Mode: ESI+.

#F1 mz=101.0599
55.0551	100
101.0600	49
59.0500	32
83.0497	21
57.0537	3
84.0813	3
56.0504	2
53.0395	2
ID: Ion C5H9O2+, likely [M+H]+ of C5H8O2; structure open. Estimated probability 0.99. RT = 114 s.
Assigned peaks: 101.0600 C5H9O2+ (precursor) | 83.0497 C5H7O+ (H2O lost) | 59.0500 C3H7O+ (C2H2O lost) | 55.0551 C4H7+ (CH2O2 lost)
Chance of each structure for C5H8O2 [M+H]+: 5-valerolactone, O=C1CCCCO1: 0.33 | Gamma-Valerolactone, CC1CCC(=O)O1: 0.05 | other: 0.62

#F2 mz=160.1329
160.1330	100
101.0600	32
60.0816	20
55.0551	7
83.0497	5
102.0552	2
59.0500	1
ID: Composition C8H18NO2+; not identified further. Estimated probability 1.00. RT = 118 s.
Assigned peaks: 160.1330 C8H18NO2+ (precursor) | 102.0552 C4H8NO2+ (C4H10 lost) | 101.0600 C5H9O2+ (C3H9N lost) | 83.0497 C5H7O+ (C3H11NO lost) | 60.0816 C3H10N+ | 59.0500 C3H7O+ | 55.0551 C4H7+

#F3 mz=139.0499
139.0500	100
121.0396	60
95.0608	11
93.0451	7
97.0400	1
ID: C6H6N2O2, seen as [M+H]+. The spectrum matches Urocanic acid, O=C(O)C=Cc1c[nH]cn1 (MSI level 2). RT = 120 s.
Assigned peaks: 139.0500 C6H7N2O2+ (precursor) | 121.0396 C6H5N2O+ (H2O lost) | 97.0400 C4H5N2O+ (C2H2O lost) | 95.0608 C5H7N2+ (CO2 lost) | 93.0451 C5H5N2+ (CH2O2 lost)

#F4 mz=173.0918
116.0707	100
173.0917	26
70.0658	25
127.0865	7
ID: [M+H]+ of C7H12N2O3: Glycyl-L-proline, NCC(=O)N1CCCC1C(=O)O, or an isomer much like it. Likely class: Carboxylic acids and derivatives. Estimated probability 0.90. RT = 120 s.
Assigned peaks: 173.0917 C7H13N2O3+ (precursor) | 127.0865 C6H11N2O+ (CH2O2 lost) | 116.0707 C5H10NO2+ (C2H3NO lost) | 70.0658 C4H8N+
Chance of each structure for C7H12N2O3 [M+H]+: Glycyl-L-proline, NCC(=O)N1CCCC1C(=O)O: 0.90 | other: 0.10

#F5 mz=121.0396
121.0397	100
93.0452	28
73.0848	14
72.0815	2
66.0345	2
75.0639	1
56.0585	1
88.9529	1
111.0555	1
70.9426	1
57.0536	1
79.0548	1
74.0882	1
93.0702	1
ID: Urocanic acid, O=C(O)C=Cc1cnc[nH]1; C6H6N2O2, [M+H-H2O]+. No standard was run. Estimated probability 0.92. RT = 121 s.
Assigned peaks: 121.0397 C6H5N2O+ (precursor) | 93.0452 C5H5N2+ (CO lost) | 66.0345 C4H4N+ (C2HNO lost)
Chance of each structure for C6H6N2O2 [M+H-H2O]+: Urocanic acid, O=C(O)C=Cc1cnc[nH]1: 0.92 | other: 0.08

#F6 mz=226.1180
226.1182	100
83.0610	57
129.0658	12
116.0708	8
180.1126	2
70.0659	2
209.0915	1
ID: Composition C10H16N3O3+; not identified further. Likely class: Carboxylic acids and derivatives. Estimated probability 1.00. RT = 123 s.
Assigned peaks: 226.1182 C10H16N3O3+ (precursor) | 180.1126 C9H14N3O+ (CH2O2 lost) | 129.0658 C5H9N2O2+ (C5H7NO lost) | 116.0708 C5H10NO2+ | 83.0610 C4H7N2+ | 70.0659 C4H8N+

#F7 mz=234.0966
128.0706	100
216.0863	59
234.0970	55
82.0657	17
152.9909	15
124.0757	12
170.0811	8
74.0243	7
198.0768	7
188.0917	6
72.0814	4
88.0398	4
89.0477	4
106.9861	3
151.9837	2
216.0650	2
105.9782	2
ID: Ion C9H16NO6+, likely [M+H]+ of C9H15NO6; structure open. Estimated probability 0.99. RT = 125 s.
Assigned peaks: 234.0970 C9H16NO6+ (precursor) | 216.0863 C9H14NO5+ (H2O lost) | 198.0768 C9H12NO4+ (2 H2O lost) | 188.0917 C8H14NO4+ (CH2O2 lost) | 170.0811 C8H12NO3+ (CH2O2 + H2O lost) | 128.0706 C6H10NO2+ | 124.0757 C7H10NO+ | 82.0657 C5H8N+ | 74.0243 C2H4NO2+ | 72.0814 C4H10N+
Chance of each structure for C9H15NO6 [M+H]+: 2-[(1-carboxy-2-methylpropyl)amino]butanedioic acid, CC(C)C(NC(CC(=O)O)C(=O)O)C(=O)O: 0.35 | 2-[[(1S)-1-carboxyethyl]amino]hexanedioic acid, CC(NC(CCCC(=O)O)C(=O)O)C(=O)O: 0.08 | other: 0.57

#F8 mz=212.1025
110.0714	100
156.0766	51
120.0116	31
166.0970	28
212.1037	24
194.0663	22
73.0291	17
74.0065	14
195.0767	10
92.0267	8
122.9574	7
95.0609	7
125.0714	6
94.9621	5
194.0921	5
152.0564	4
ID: Ion C9H14N3O3+, likely [M+H]+ of C9H13N3O3; structure open. Likely class: Carboxylic acids and derivatives. Estimated probability 0.96. RT = 125 s.
Assigned peaks: 212.1037 C9H14N3O3+ (precursor) | 195.0767 C9H11N2O3+ (NH3 lost) | 194.0921 C9H12N3O2+ (H2O lost) | 166.0970 C8H12N3O+ (CH2O2 lost) | 156.0766 C6H10N3O2+ (C3H4O lost) | 125.0714 C6H9N2O+ (C3H5NO2 lost) | 110.0714 C5H8N3+ | 95.0609 C5H7N2+ | 73.0291 C3H5O2+

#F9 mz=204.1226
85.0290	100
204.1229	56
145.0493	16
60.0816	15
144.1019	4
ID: Composition C9H18NO4+; not identified further. Estimated probability 1.00. RT = 128 s.
Assigned peaks: 204.1229 C9H18NO4+ (precursor) | 145.0493 C6H9O4+ (C3H9N lost) | 144.1019 C7H14NO2+ (C2H4O2 lost) | 85.0290 C4H5O2+ | 60.0816 C3H10N+

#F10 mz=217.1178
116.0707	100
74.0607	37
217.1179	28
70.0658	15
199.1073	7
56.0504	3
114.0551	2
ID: [M+H]+, C9H16N2O4, CC(O)C(N)C(=O)N1CCCC1C(=O)O, H-thr-pro-oh [level 2]. RT = 132 s.
Assigned peaks: 217.1179 C9H17N2O4+ (precursor) | 199.1073 C9H15N2O3+ (H2O lost) | 116.0707 C5H10NO2+ | 114.0551 C5H8NO2+ | 74.0607 C3H8NO+ | 70.0658 C4H8N+ pyrrolinium (proline/pyrrolidine immonium) | 56.0504 C3H6N+

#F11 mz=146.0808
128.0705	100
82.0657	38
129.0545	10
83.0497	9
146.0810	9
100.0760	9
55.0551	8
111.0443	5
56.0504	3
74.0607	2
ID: Composition C6H12NO3+; not identified further. Estimated probability 1.00. RT = 133 s.
Assigned peaks: 146.0810 C6H12NO3+ (precursor) | 129.0545 C6H9O3+ (NH3 lost) | 128.0705 C6H10NO2+ (H2O lost) | 111.0443 C6H7O2+ (H2O + NH3 lost) | 100.0760 C5H10NO+ (CH2O2 lost) | 83.0497 C5H7O+ (CH5NO2 lost) | 82.0657 C5H8N+ (CH2O2 + H2O lost) | 55.0551 C4H7+ (C2H5NO3 lost)

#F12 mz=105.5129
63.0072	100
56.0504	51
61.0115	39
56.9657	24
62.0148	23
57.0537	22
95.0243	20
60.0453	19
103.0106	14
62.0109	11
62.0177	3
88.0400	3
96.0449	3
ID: No confident match or formula. RT = 133 s

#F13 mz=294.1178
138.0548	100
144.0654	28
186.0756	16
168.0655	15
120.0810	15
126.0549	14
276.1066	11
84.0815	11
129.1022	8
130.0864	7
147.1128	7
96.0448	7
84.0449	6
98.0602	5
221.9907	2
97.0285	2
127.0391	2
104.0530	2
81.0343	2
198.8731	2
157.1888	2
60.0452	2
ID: N-Acetylmuramic Acid, C11H19NO8, [M+H]+, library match (level 2). SMILES CC(=O)NC1C(O)OC(CO)C(O)C1OC(C)C(=O)O. RT = 134 s.
Assigned peaks: 186.0756 C8H12NO4+ | 168.0655 C8H10NO3+ | 144.0654 C6H10NO3+ | 138.0548 C7H8NO2+ | 127.0391 C6H7O3+ | 126.0549 C6H8NO2+ | 98.0602 C5H8NO+ | 97.0285 C5H5O2+ | 96.0448 C5H6NO+ | 84.0449 C4H6NO+ | 81.0343 C5H5O+ | 60.0452 C2H6NO+

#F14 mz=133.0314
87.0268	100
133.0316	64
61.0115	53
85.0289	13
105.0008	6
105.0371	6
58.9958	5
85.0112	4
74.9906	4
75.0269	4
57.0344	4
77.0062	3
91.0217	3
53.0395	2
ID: Ion C5H9O2S+, likely [M+H]+ of C5H8O2S; structure open. Estimated probability 0.93. RT = 135 s.
Assigned peaks: 133.0316 C5H9O2S+ (precursor) | 105.0371 C4H9OS+ (CO lost) | 105.0008 C3H5O2S+ (C2H4 lost) | 87.0268 C4H7S+ (CH2O2 lost) | 85.0289 C4H5O2+ (CH4S lost) | 85.0112 C4H5S+ (CH4O2 lost) | 74.9906 C2H3OS+ (C3H6O lost) | 61.0115 C2H5S+ (C3H4O2 lost) | 58.9958 C2H3S+ (C3H6O2 lost)
Chance of each structure for C5H8O2S [M+H]+: 3-methylsulfanyloxolan-2-one, CSC1CCOC1=O: 0.42 | other: 0.58

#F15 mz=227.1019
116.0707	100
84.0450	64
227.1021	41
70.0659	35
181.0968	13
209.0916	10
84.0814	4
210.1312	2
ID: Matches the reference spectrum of PyroGlu-Pro. Formula C10H14N2O4, ion [M+H]+, structure C(=O)(C1CCC(=O)N1)N1CCCC1C(=O)O. RT = 136 s.
Assigned peaks: 227.1021 C10H15N2O4+ (precursor) | 209.0916 C10H13N2O3+ (H2O lost) | 181.0968 C9H13N2O2+ (CH2O2 lost) | 116.0707 C5H10NO2+ | 84.0814 C5H10N+ | 84.0450 C4H6NO+ | 70.0659 C4H8N+ pyrrolinium (proline/pyrrolidine immonium)

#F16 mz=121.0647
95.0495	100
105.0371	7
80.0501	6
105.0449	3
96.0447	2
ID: Composition C8H9O+; not identified further. Estimated probability 1.00. RT = 137 s.
Assigned peaks: 95.0495 C6H7O+ (C2H2 lost)

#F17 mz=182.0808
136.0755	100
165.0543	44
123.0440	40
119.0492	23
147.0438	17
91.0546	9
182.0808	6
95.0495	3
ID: Composition C9H12NO3+; not identified further. Estimated probability 1.00. RT = 138 s.
Assigned peaks: 182.0808 C9H12NO3+ (precursor) | 165.0543 C9H9O3+ (NH3 lost) | 147.0438 C9H7O2+ (H2O + NH3 lost) | 136.0755 C8H10NO+ (CH2O2 lost) | 123.0440 C7H7O2+ (C2H5NO lost) | 119.0492 C8H7O+ (CH5NO2 lost) | 91.0546 C7H7+ (C2H5NO3 lost)

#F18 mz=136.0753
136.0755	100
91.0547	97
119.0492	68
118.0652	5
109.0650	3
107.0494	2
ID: Composition C8H10NO+; not identified further. Possibly formed in the source. Estimated probability 1.00. RT = 138 s.
Assigned peaks: 136.0755 C8H10NO+ (precursor) | 119.0492 C8H7O+ (NH3 lost) | 118.0652 C8H8N+ (H2O lost) | 91.0547 C7H7+ (CH3NO lost)

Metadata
Instrument: Q Exactive
Study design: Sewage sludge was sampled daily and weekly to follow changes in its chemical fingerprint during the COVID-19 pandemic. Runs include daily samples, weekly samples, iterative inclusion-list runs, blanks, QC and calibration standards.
Material: sewage sludge
Method: iterative inclusion list acquisition
Dataset: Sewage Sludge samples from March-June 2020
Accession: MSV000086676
